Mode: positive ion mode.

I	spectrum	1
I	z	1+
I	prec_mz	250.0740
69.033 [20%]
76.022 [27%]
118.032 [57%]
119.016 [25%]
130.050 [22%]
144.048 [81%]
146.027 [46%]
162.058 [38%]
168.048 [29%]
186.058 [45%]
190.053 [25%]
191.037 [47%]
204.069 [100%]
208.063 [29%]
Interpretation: Likely formula C9H15NO5S ([M+H]+, ion C9H16NO5S+). Likely class: Carboxylic acids and derivatives. Elutes at 503 s.
Fragment ions: 69.033 C4H5O+ | 76.022 C2H6NS+ | 118.032 C4H8NOS+ | 119.016 C4H7O2S+ | 130.050 C5H8NO3+ | 144.048 C6H10NOS+ | 146.027 C5H8NO2S+ | 162.058 C6H12NO2S+ | 168.048 C8H10NOS+ | 186.058 C8H12NO2S+ | 190.053 C7H12NO3S+ | 191.037 C7H11O4S+ | 204.069 C8H14NO3S+ | 208.063 C7H14NO4S+
Structure candidates for C9H15NO5S [M+H]+, most likely first: CC(=O)NC(CSCC(C)C(=O)O)C(=O)O (0.35) | 3-[(2R)-2-acetamido-2-carboxyethyl]sulfanylbutanoic acid, CC(=O)NC(CSC(C)CC(=O)O)C(=O)O (0.26) | something else (0.39)

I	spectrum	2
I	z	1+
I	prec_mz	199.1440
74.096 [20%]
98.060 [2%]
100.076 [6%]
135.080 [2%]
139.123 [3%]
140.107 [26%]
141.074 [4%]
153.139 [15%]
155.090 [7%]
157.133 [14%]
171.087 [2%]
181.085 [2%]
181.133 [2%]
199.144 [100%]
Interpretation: Ion formula C10H19N2O2+; adduct and structure open. Elutes at 501 s.
Fragment ions: 74.096 C4H12N+ | 98.060 C5H8NO+ | 100.076 C5H10NO+ | 135.080 C9H11O+ | 139.123 C8H15N2+ | 140.107 C8H14NO+ | 153.139 C9H17N2+ | 157.133 C8H17N2O+ | 181.133 C10H17N2O+ | 199.144 C10H19N2O2+ (precursor)

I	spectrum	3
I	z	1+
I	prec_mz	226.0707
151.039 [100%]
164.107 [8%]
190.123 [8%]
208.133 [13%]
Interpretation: Ion formula C10H12NO5+; adduct and structure open. Likely class: Carboxylic acids and derivatives. Elutes at 503 s.
Fragment ions: 151.039 C8H7O3+

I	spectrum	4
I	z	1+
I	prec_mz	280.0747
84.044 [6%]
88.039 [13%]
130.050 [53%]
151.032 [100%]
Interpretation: Likely formula C12H13N3O3S ([M+H]+, ion C12H14N3O3S+). Elutes at 503 s.
Fragment ions: 84.044 C4H6NO+ | 88.039 C3H6NO2+ | 130.050 C5H8NO3+ | 151.032 C7H7N2S+
Structure candidates for C12H13N3O3S [M+H]+, most likely first: 2-acetamido-3-(1H-benzimidazol-2-ylsulfanyl)propanoic acid, CC(=O)NC(CSc1nc2ccccc2[nH]1)C(=O)O (0.12) | something else (0.88)

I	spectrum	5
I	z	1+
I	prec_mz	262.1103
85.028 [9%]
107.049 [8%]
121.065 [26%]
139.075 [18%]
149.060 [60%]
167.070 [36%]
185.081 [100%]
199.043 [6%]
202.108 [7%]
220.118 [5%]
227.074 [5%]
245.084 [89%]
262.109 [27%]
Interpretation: The ion is best explained as C11H20NO4S+. Elutes at 502 s.
Fragment ions: 85.028 C4H5O2+ | 107.049 C7H7O+ | 121.065 C8H9O+ | 139.075 C8H11O2+ | 149.060 C9H9O2+ | 167.070 C9H11O3+ | 185.081 C9H13O4+ | 199.043 C9H11O3S+ | 202.108 C9H16NO4+ | 227.074 C11H15O3S+ | 245.084 C11H17O4S+ | 262.109 C11H20NO4S+ (precursor)

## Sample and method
Organism or sample type: Homo sapiens
Run details: treatment: smokers; material: urine; method: LC-MS/MS positive, data-dependent MS2 setting IE0
Dataset: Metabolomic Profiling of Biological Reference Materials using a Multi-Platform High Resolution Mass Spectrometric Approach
Tags: Metabolomics, Biofluid
